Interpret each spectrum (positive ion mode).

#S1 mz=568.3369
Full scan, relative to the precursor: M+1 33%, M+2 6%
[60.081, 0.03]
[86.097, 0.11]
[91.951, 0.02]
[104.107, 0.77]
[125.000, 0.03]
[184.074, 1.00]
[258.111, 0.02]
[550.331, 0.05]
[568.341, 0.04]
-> LPC 22:6, C30H50NO7P, [M+H]+; lysophosphatidylcholine by its class-specific fragments. The chain is known only by its carbons and double bonds. Observed at 2.5 min. CE 27.5.

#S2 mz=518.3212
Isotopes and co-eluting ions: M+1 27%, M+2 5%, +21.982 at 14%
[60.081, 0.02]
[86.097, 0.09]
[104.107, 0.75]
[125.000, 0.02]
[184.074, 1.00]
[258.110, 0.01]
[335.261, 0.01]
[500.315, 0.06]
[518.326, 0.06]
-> Assigned ions: 500.315 C26H47NO6P+, 184.074 C5H15NO4P+, 104.107 C5H14NO+, 86.097 C5H12N+. Lipid: LPC 18:3 (C26H48NO7P, [M+H]+). Observed at 2.3 min. CE 27.5.

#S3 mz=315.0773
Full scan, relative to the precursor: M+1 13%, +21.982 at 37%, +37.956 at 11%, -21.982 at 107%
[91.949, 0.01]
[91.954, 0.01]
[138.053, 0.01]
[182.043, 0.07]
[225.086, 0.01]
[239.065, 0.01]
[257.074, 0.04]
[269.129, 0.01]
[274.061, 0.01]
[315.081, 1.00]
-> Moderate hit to EDTA, O=C(O)CN(CCN(CC(=O)O)CC(=O)O)CC(=O)O; C10H16N2O8 as [M+Na]+. The formula is firmer than the structure. (Carboxylic acids and derivatives). Observed at 1.6 min. CE 27.5.

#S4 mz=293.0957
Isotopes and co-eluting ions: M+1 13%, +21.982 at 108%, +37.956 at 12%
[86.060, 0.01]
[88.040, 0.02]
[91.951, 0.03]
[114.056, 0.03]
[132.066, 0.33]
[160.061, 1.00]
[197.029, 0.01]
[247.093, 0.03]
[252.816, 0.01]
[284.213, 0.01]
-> Fragments: 160.061 C6H10NO4+, 132.066 C5H10NO3+, 114.056 C5H8NO2+. [M+H]+, C10H16N2O8, O=C(O)CN(CCN(CC(=O)O)CC(=O)O)CC(=O)O, EDTA [level 2]. Class: Organic acids and derivatives / Carboxylic acids and derivatives. Observed at 1.6 min. CE 27.5.

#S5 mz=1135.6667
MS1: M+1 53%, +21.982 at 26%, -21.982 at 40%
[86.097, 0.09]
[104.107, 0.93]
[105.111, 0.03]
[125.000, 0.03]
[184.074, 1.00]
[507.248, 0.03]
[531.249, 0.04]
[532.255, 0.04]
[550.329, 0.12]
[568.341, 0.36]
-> The ion is C60H101N2O14P2+. Observed at 2.5 min. CE 27.5.

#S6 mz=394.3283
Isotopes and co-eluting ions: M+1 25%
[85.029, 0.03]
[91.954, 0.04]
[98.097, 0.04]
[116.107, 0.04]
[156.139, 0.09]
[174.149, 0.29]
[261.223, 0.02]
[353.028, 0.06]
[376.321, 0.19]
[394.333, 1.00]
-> The ion is C24H44NO3+. Observed at 2.0 min. CE 27.5.

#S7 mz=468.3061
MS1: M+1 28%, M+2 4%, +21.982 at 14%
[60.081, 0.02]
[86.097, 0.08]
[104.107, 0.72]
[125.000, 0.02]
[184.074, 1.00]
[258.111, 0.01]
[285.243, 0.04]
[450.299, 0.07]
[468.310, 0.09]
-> Peaks explained: 184.074 C5H15NO4P+, 104.107 C5H14NO+, 86.097 C5H12N+. [M+H]+ of LPC 14:0, C22H46NO7P (rule-based lipid annotation). The spectrum gives chain length, not branching or attachment site. Observed at 2.3 min. CE 27.5.

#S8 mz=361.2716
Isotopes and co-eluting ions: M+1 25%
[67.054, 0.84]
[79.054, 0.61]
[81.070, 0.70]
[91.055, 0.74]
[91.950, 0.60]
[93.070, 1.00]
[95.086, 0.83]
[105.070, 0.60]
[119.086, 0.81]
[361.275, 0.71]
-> Assigned ions: 93.070 C7H9+, 67.054 C5H7+. The ion is C23H37O3+. Observed at 2.3 min. CE 27.5.

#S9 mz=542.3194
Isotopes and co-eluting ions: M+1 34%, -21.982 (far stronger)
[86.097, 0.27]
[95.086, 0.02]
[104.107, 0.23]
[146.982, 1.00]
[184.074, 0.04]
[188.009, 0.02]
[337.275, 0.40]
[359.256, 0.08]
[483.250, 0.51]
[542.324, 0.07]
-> The ion is C26H50NNaO7P+. Class: Glycerophospholipids. Observed at 2.5 min. CE 27.5.

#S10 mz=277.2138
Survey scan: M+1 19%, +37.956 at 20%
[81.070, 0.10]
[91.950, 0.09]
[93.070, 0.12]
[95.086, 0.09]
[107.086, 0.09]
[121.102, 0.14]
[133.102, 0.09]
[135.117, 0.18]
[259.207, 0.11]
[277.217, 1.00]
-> The ion is C18H29O2+. Class: Fatty Acyls. Observed at 2.0 min. CE 27.5.

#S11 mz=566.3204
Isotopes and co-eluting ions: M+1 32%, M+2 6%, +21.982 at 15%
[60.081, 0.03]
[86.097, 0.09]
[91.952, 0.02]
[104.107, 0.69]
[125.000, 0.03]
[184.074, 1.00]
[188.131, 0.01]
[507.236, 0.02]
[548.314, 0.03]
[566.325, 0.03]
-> Peaks explained: 104.107 C5H14NO+, 86.097 C5H12N+. The ion is C28H50NNaO7P+. Class: Glycerophospholipids. Observed at 2.1 min. CE 27.5.

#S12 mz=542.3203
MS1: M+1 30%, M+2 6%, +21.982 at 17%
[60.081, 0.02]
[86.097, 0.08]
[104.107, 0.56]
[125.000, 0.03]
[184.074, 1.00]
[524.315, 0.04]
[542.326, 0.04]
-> Lipid LPC 20:5 (C28H48NO7P, [M+H]+), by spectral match. Double-bond position and branching are not determined. (lysophosphatidylcholine). Observed at 2.1 min. CE 27.5.

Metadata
Organism: Mus musculus
Instrument: Thermo Q Exactive Orbitrap
Run details: material: blood plasma; treatment: dimethyl fumarate; medium: control diet; diet: ctrl; chromatography: Reversed phase; Thermo Acclaim C30 (150 x 2.1mm,3um); sample source: Plasma
Title: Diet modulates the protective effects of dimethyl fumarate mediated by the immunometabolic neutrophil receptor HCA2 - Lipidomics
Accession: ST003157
